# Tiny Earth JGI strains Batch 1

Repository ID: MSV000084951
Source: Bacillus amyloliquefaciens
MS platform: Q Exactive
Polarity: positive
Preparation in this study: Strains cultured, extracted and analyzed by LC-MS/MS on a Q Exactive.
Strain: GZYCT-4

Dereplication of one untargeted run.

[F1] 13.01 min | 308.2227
69.071 4 C5H9+
70.066 38 C4H8N+
84.082 13 C5H10N+
86.061 5 C4H8NO+
93.071 5 C7H9+
95.086 22 C7H11+
98.097 29 C6H12N+
109.065 54 C7H9O+
119.086 50 C9H11+
132.102 13 C6H14NO2+
133.102 23 C10H13+
135.117 52 C10H15+
152.144 4 C10H18N+
159.117 55 C12H15+
177.128 100 C12H17O+
194.155 19 C12H20NO+
212.165 5 C12H22NO2+ (C6H8O lost)
308.222 13 C18H30NO3+ (precursor)
What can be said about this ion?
Likely formula C18H29NO3 ([M+H]+, ion C18H30NO3+). (p = 0.91)

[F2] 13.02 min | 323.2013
95.086 23 C7H11+
105.071 26 C8H9+
129.070 32 C10H9+
131.086 22 C10H11+
143.086 20 C11H11+
155.086 20 C12H11+
157.101 20 C12H13+
169.101 38 C13H13+
171.117 28 C13H15+
181.102 21 C14H13+
183.117 32 C14H15+
197.133 21 C15H17+
211.148 26 C16H19+
212.156 40 C16H20+•
221.133 19 C17H17+
277.196 20 C21H25+ (CH2O2 lost)
305.191 22 C22H25O+ (H2O lost)
323.201 100 C22H27O2+ (precursor)
Identity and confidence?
The ion is C22H27O2+. (p = 1.00)

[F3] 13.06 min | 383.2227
67.055 55 C5H7+
79.055 38 C6H7+
81.071 41 C6H9+
91.055 55 C7H7+
93.071 35 C7H9+
95.086 56 C7H11+
105.071 58 C8H9+
107.050 36 C7H7O+
117.070 57 C9H9+
119.086 28 C9H11+
129.071 42 C10H9+
131.086 55 C10H11+
133.065 36 C9H9O+
133.102 32 C10H13+
143.086 30 C11H11+
145.102 28 C11H13+
365.212 50 C24H29O3+ (H2O lost)
383.222 100 C24H31O4+ (precursor)
What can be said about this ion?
Level 3: related to the [M+H]+ ion of Bufarenogin, CC12CCC(O)CC1CCC1C2C(=O)C(O)C2(C)C(c3ccc(=O)oc3)CCC12O, with -H2O2 (-34.0055 Da). 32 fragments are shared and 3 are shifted. So [M+H]+ of C24H30O4. Most simply H2O2 fewer, position undetermined. Treat the relationship as a lead only.

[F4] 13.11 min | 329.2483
81.071 33 C6H9+
93.071 26 C7H9+
95.086 51 C7H11+
97.065 26 C6H9O+
98.985 32
105.070 28 C8H9+
107.086 34 C8H11+
109.102 25 C8H13+
119.086 33 C9H11+
133.102 45 C10H13+
145.101 25 C11H13+
147.117 81 C11H15+
159.117 44 C12H15+
161.133 48 C12H17+
229.196 36 C17H25+
253.195 42 C19H25+ (C3H8O2 lost)
271.206 41 C19H27O+ (C3H6O lost)
329.248 100 C22H33O2+ (precursor)
What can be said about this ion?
The ion is C22H33O2+. (p = 1.00)

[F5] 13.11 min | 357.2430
79.055 18 C6H7+
81.071 23 C6H9+
93.071 27 C7H9+
95.086 34 C7H11+
105.071 39 C8H9+
107.086 20 C8H11+
113.024 19 C5H5O3+
119.086 39 C9H11+
121.065 22 C8H9O+
121.102 17 C9H13+
133.102 31 C10H13+
135.117 15 C10H15+
145.101 31 C11H13+
147.117 47 C11H15+
159.117 17 C12H15+
161.133 100 C12H17+
339.233 28 C23H31O2+ (H2O lost)
357.243 68 C23H33O3+ (precursor)
Identity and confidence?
Formula only (level 4): ion C23H33O3+; adduct uncertain.

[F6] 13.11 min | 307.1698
105.071 21 C8H9+
129.070 23 C10H9+
141.070 9 C11H9+
143.086 10 C11H11+
145.102 11 C11H13+
155.086 99 C12H11+
156.094 10 C12H12+•
157.102 32 C12H13+
167.086 22 C13H11+
169.102 22 C13H13+
181.102 34 C14H13+
193.102 19 C15H13+
195.117 42 C15H15+
196.125 55 C15H16+•
207.117 17 C16H15+
221.133 21 C17H17+ (C4H6O2 lost)
261.165 21 C20H21+ (CH2O2 lost)
307.170 100 C21H23O2+ (precursor)
What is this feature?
The ion is C21H23O2+. (p = 1.00)

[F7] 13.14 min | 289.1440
91.055 40 C7H7+
107.050 37 C7H7O+
117.070 100 C9H9+
119.086 26 C9H11+
129.070 64 C10H9+
131.086 76 C10H11+
145.065 37 C10H9O+
155.086 34 C12H11+
157.102 40 C12H13+
167.086 75 C13H11+
169.102 61 C13H13+
179.086 31 C14H11+
197.133 25 C15H17+ (C2H4O4 lost)
207.117 76 C16H15+ (CH6O4 lost)
225.128 27 C16H17O+ (CH2O2 + H2O lost)
235.112 39 C17H15O+ (3 H2O lost)
253.123 31 C17H17O2+ (2 H2O lost)
271.134 26 C17H19O3+ (H2O lost)
Best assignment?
The ion is C17H21O4+. (p = 1.00)

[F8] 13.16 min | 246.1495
94.066 28 C6H8N+
111.045 100 C6H7O2+
146.060 19 C9H8NO+
158.097 6 C11H12N+ (C4H8O2 lost)
186.092 18 C12H12NO+ (C3H8O lost)
204.103 19 C12H14NO2+ (C3H6 lost)
246.149 21 C15H20NO2+ (precursor)
Which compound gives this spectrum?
Likely formula C15H19NO2 ([M+H]+, ion C15H20NO2+). (p = 0.82)

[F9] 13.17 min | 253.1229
129.070 14 C10H9+
141.070 6 C11H9+
155.086 13 C12H11+ (C5H6O2 lost)
165.070 7 C13H9+ (C4H8O2 lost)
167.086 45 C13H11+ (C4H6O2 lost)
168.094 21 C13H12+•
169.102 23 C13H13+ (C4H4O2 lost)
170.110 8 C13H14+•
179.086 11 C14H11+ (C3H6O2 lost)
181.102 9 C14H13+ (C3H4O2 lost)
192.094 10 C15H12+•
193.102 12 C15H13+ (C2H4O2 lost)
207.117 78 C16H15+ (CH2O2 lost)
217.102 9 C17H13+ (2 H2O lost)
225.128 11 C16H17O+ (CO lost)
235.112 37 C17H15O+ (H2O lost)
239.095 14
253.123 100 C17H17O2+ (precursor)
Which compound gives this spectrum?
The ion is C17H17O2+. (p = 0.99)

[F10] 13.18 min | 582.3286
70.066 100
93.071 13 C7H9+
105.070 19 C8H9+
117.070 24 C9H9+
129.070 17 C10H9+
133.102 22 C10H13+
143.086 13 C11H11+
145.102 18 C11H13+
147.117 16 C11H15+
155.086 17 C12H11+
171.118 18 C13H15+
182.118 53 C10H16NO2+
183.081 17 C13H11O+
183.122 21
199.112 17 C14H15O+
349.217 14
367.228 15
450.285 13
Annotation?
The ion is C30H48NO10+. (p = 0.97)

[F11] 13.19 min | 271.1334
97.029 14 C5H5O2+
117.070 31 C9H9+
129.070 28 C10H9+
131.086 29 C10H11+
143.086 14 C11H11+
155.086 18 C12H11+
157.102 23 C12H13+
159.081 19 C11H11O+
160.089 15 C11H12O+•
167.086 33 C13H11+
168.094 14 C13H12+•
169.102 30 C13H13+
170.109 14 C13H14+•
207.117 43 C16H15+ (CH2O2 + H2O lost)
225.128 37 C16H17O+ (CH2O2 lost)
235.112 25 C17H15O+ (2 H2O lost)
253.123 59 C17H17O2+ (H2O lost)
271.134 100 C17H19O3+ (precursor)
Identity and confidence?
The ion is C17H19O3+. (p = 0.99) Possibly an in-source product of F7.

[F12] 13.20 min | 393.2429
79.055 37 C6H7+
81.071 31 C6H9+
91.055 41 C7H7+
93.071 34 C7H9+
95.086 26 C7H11+
105.071 32 C8H9+
117.071 38 C9H9+
119.086 30 C9H11+
129.070 32 C10H9+
131.086 38 C10H11+
133.102 23 C10H13+
145.101 27 C11H13+
155.086 26 C12H11+
157.102 24 C12H13+
169.102 25 C13H13+
349.217 33 C24H29O2+ (C2H4O lost)
375.234 31 C26H31O2+ (H2O lost)
393.245 100 C26H33O3+ (precursor)
What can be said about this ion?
Ion formula probably C26H33O3+. (p = 0.64)

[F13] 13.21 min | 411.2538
79.055 44 C6H7+
81.071 44 C6H9+
91.055 65 C7H7+
93.071 59 C7H9+
95.086 57 C7H11+
105.071 48 C8H9+
117.070 66 C9H9+
129.070 52 C10H9+
131.086 100 C10H11+
133.102 38 C10H13+
143.086 48 C11H11+
145.102 43 C11H13+
157.102 48 C12H13+
169.101 43 C13H13+
171.117 51 C13H15+
213.165 72 C16H21+
349.216 47
393.246 40
What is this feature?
The ion is C26H35O4+. (p = 1.00)

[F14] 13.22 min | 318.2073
67.055 14 C5H7+
70.066 31 C4H8N+
95.050 19 C6H7O+
105.070 18 C8H9+
117.070 14 C9H9+
121.065 17 C8H9O+
131.086 27 C10H11+
143.086 21 C11H11+
145.065 12 C10H9O+
145.102 12 C11H13+
159.117 26 C12H15+
169.102 36 C13H13+
182.118 12 C10H16NO2+
187.112 100 C13H15O+
204.139 25 C13H18NO+
238.076 15
282.260 12
318.207 14 C19H28NO3+ (precursor)
Annotation?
The ion is C19H28NO3+. (p = 1.00)

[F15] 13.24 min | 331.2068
131.086 4 C10H11+
169.102 5 C13H13+
181.102 5 C14H13+
193.102 4 C15H13+
207.118 4 C16H15+
219.117 5 C17H15+
221.133 5 C17H17+
233.133 5 C18H17+ (C6H10O lost)
235.112 5 C17H15O+ (C7H12 lost)
235.149 5 C18H19+ (C6H8O lost)
237.164 4 C18H21+ (C6H6O lost)
247.149 4 C19H19+ (C5H8O lost)
275.144 7 C20H19O+ (C4H8 lost)
287.180 4 C22H23+ (C2H4O lost)
289.196 4 C22H25+ (C2H2O lost)
303.211 14 C23H27+ (CO lost)
313.196 13 C24H25+ (H2O lost)
331.206 100 C24H27O+ (precursor)
What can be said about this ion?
Ion formula probably C24H27O+. (p = 0.76)

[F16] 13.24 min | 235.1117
57.071 5
91.055 2 C7H7+
119.086 2 C9H11+
165.070 4 C13H9+ (C4H6O lost)
166.078 3 C13H10+•
167.086 6 C13H11+ (C4H4O lost)
179.086 10 C14H11+ (C3H4O lost)
179.107 5
191.086 3 C15H11+ (C2H4O lost)
192.094 4 C15H12+•
193.102 5 C15H13+ (C2H2O lost)
194.073 3 C14H10O+•
202.078 5 C16H10+•
207.081 14 C15H11O+ (C2H4 lost)
207.118 21 C16H15+ (CO lost)
217.102 16 C17H13+ (H2O lost)
220.089 6 C16H12O+•
235.112 100 C17H15O+ (precursor)
Annotation?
The ion is C17H15O+. (p = 0.98)

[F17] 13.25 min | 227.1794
81.071 4 C6H9+
93.071 4 C7H9+
95.086 6 C7H11+
109.102 4 C8H13+
117.070 10 C9H9+
129.070 19 C10H9+ (C7H14 lost)
131.086 52 C10H11+ (C7H12 lost)
133.102 4 C10H13+ (C7H10 lost)
143.086 8 C11H11+ (C6H12 lost)
145.102 10 C11H13+ (C6H10 lost)
147.117 4 C11H15+ (C6H8 lost)
157.102 25 C12H13+ (C5H10 lost)
159.117 4 C12H15+ (C5H8 lost)
171.117 21 C13H15+ (C4H8 lost)
181.102 4
185.133 10 C14H17+ (C3H6 lost)
209.097 4
227.180 100 C17H23+ (precursor)
Which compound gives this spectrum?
The ion is C17H23+. (p = 1.00)

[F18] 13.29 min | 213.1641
55.055 6 C4H7+
79.055 4 C6H7+
91.055 4 C7H7+
95.086 5 C7H11+
97.102 5 C7H13+
117.070 9 C9H9+ (C7H12 lost)
119.086 3 C9H11+ (C7H10 lost)
129.070 24 C10H9+ (C6H12 lost)
131.086 25 C10H11+ (C6H10 lost)
133.102 3 C10H13+ (C6H8 lost)
143.086 15 C11H11+ (C5H10 lost)
145.102 7 C11H13+ (C5H8 lost)
157.102 16 C12H13+ (C4H8 lost)
167.086 6
171.117 17 C13H15+ (C3H6 lost)
185.133 6 C14H17+ (C2H4 lost)
195.117 4
213.164 100 C16H21+ (precursor)
Best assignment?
The ion is C16H21+. (p = 1.00)

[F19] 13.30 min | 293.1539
129.070 8 C10H9+
141.070 8 C11H9+
155.086 11 C12H11+
167.086 30 C13H11+
169.102 18 C13H13+
179.086 9 C14H11+
181.102 30 C14H13+
182.110 34 C14H14+•
193.102 8 C15H13+
205.102 9 C16H13+ (C4H8O2 lost)
207.118 35 C16H15+ (C4H6O2 lost)
208.125 17 C16H16+•
209.133 12 C16H17+ (C4H4O2 lost)
219.118 10 C17H15+ (C3H6O2 lost)
233.133 16 C18H17+ (C2H4O2 lost)
247.149 33 C19H19+ (CH2O2 lost)
275.144 27 C20H19O+ (H2O lost)
293.154 100 C20H21O2+ (precursor)
Annotation?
The ion is C20H21O2+. (p = 1.00)

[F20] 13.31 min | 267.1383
105.071 9 C8H9+
117.070 10 C9H9+
129.070 13 C10H9+
141.070 15 C11H9+
143.086 11 C11H11+
155.086 32 C12H11+
156.094 37 C12H12+•
167.086 17 C13H11+
169.102 16 C13H13+ (C5H6O2 lost)
179.086 12 C14H11+ (C4H8O2 lost)
181.102 32 C14H13+ (C4H6O2 lost)
182.109 10 C14H14+•
183.118 14 C14H15+ (C4H4O2 lost)
193.102 12 C15H13+ (C3H6O2 lost)
207.117 26 C16H15+ (C2H4O2 lost)
221.133 41 C17H17+ (CH2O2 lost)
249.128 32 C18H17O+ (H2O lost)
267.139 100 C18H19O2+ (precursor)
Identity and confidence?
The ion is C18H19O2+. (p = 0.99)

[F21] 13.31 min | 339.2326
67.055 10 C5H7+
81.071 13 C6H9+
95.086 18 C7H11+
117.070 10 C9H9+
119.086 11 C9H11+
131.086 15 C10H11+
145.102 12 C11H13+
155.086 9 C12H11+
167.086 9 C13H11+
169.102 10 C13H13+
171.117 9 C13H15+
183.118 9 C14H15+
185.133 9 C14H17+
197.133 13 C15H17+
293.227 10 C22H29+ (CH2O2 lost)
303.211 12 C23H27+ (2 H2O lost)
321.222 31 C23H29O+ (H2O lost)
339.233 100 C23H31O2+ (precursor)
What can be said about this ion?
The ion is C23H31O2+. (p = 0.99)

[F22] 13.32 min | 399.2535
67.055 39 C5H7+
79.055 32 C6H7+
81.071 45 C6H9+
91.055 25 C7H7+
93.071 26 C7H9+
95.086 41 C7H11+
105.070 28 C8H9+
117.070 26 C9H9+
129.070 33 C10H9+
131.086 39 C10H11+
143.086 26 C11H11+
157.102 27 C12H13+
169.102 30 C13H13+
181.102 25 C14H13+
349.217 41 C24H29O2+ (CH6O2 lost)
367.228 34 C24H31O3+ (CH4O lost)
381.243 59 C25H33O3+ (H2O lost)
399.254 100 C25H35O4+ (precursor)
Best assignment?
The ion is C25H35O4+. (p = 1.00).
Ranked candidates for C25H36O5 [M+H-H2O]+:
Remiprostol, COC(=O)CCC=CCCC1C(=O)CC(O)C1C=CCC(C)(O)C=CC1=CCCC1 20%
other 80%

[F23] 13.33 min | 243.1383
79.055 11 C6H7+
91.055 9 C7H7+
117.070 19 C9H9+
119.086 10 C9H11+
129.070 21 C10H9+
131.086 51 C10H11+
132.094 17 C10H12+•
143.086 10 C11H11+
155.086 15 C12H11+ (C4H8O2 lost)
157.102 50 C12H13+ (C4H6O2 lost)
158.109 11 C12H14+•
169.102 18 C13H13+ (C3H6O2 lost)
183.117 22 C14H15+ (C2H4O2 lost)
197.097 10 C14H13O+ (C2H6O lost)
197.133 50 C15H17+ (CH2O2 lost)
207.117 16 C16H15+ (2 H2O lost)
225.128 36 C16H17O+ (H2O lost)
243.139 100 C16H19O2+ (precursor)
Annotation?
The ion is C16H19O2+. (p = 1.00)

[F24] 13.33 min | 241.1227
67.055 9 C5H7+
97.029 14 C5H5O2+
117.070 10 C9H9+
129.070 55 C10H9+
130.078 29 C10H10+•
141.070 8 C11H9+
143.086 10 C11H11+ (C5H6O2 lost)
145.102 9 C11H13+ (C5H4O2 lost)
155.086 38 C12H11+ (C4H6O2 lost)
156.094 13 C12H12+•
157.102 14 C12H13+ (C4H4O2 lost)
167.086 26 C13H11+ (C3H6O2 lost)
169.102 8 C13H13+ (C3H4O2 lost)
181.102 20 C14H13+ (C2H4O2 lost)
195.117 64 C15H15+ (CH2O2 lost)
205.102 22 C16H13+ (2 H2O lost)
223.112 48 C16H15O+ (H2O lost)
241.123 100 C16H17O2+ (precursor)
What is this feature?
The ion is C16H17O2+. (p = 0.99)

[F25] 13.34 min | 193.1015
57.071 1
71.050 3
98.976 1
105.070 1 C8H9+ (C7H4 lost)
109.102 1
119.020 1
119.086 1
133.102 3
135.118 1
137.060 1
137.096 2
147.118 1
165.070 4 C13H9+ (C2H4 lost)
165.092 1
175.112 1
178.078 19 C14H10+•
185.049 1
193.102 100 C15H13+ (precursor)
Identity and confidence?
The ion is C15H13+. (p = 0.98)

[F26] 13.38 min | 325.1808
67.055 24 C5H7+
81.034 29 C5H5O+
91.055 28 C7H7+
105.070 29 C8H9+
129.070 26 C10H9+
131.086 44 C10H11+
143.086 31 C11H11+
155.086 44 C12H11+
167.086 27 C13H11+
169.102 38 C13H13+
171.117 26 C13H15+
181.102 32 C14H13+
190.033 24
195.117 28 C15H15+
196.125 36 C15H16+•
213.128 32 C15H17O+
307.170 73 C21H23O2+ (H2O lost)
325.181 100 C21H25O3+ (precursor)
Identity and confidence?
The ion is C21H25O3+. (p = 0.99)

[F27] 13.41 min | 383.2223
67.055 56 C5H7+
79.055 75 C6H7+
81.071 80 C6H9+
91.055 64 C7H7+
93.071 75 C7H9+
95.086 47 C7H11+
105.071 100 C8H9+
107.050 62 C7H7O+
107.086 50 C8H11+
117.071 69 C9H9+
129.070 58 C10H9+
131.086 72 C10H11+
143.086 58 C11H11+
145.065 44 C10H9O+
145.102 58 C11H13+
171.081 42 C12H11O+
365.213 51 C24H29O3+ (H2O lost)
383.222 62 C24H31O4+ (precursor)
Identity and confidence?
The ion is C24H31O4+. (p = 1.00)

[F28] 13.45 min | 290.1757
69.071 27 C5H9+
91.055 36 C7H7+
93.071 25 C7H9+
94.066 21 C6H8N+
105.071 25 C8H9+
108.081 22 C7H10N+
109.065 27 C7H9O+
117.070 29 C9H9+
119.086 100 C9H11+
131.086 24 C10H11+
136.112 54 C9H14N+
147.081 27 C10H11O+
155.086 28 C12H11+
162.092 24 C10H12NO+
164.108 34 C10H14NO+
165.092 21 C10H13O2+
169.102 36 C13H13+
182.118 74 C10H16NO2+
Annotation?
The ion is C17H24NO3+. (p = 0.99)

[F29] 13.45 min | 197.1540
55.055 4 C4H7+
57.071 37 C4H9+
67.055 9 C5H7+
69.071 5 C5H9+
70.066 5
71.050 28 C4H7O+
72.082 3
81.071 12 C6H9+
83.086 6 C6H11+
95.050 4 C6H7O+
95.086 21 C7H11+
96.053 3
109.102 15 C8H13+ (C4H8O2 lost)
127.112 10 C8H15O+ (C4H6O lost)
155.086 5
169.076 9
169.135 3
169.159 100 C11H21O+ (CO lost)
Annotation?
The ion is C12H21O2+. (p = 1.00)
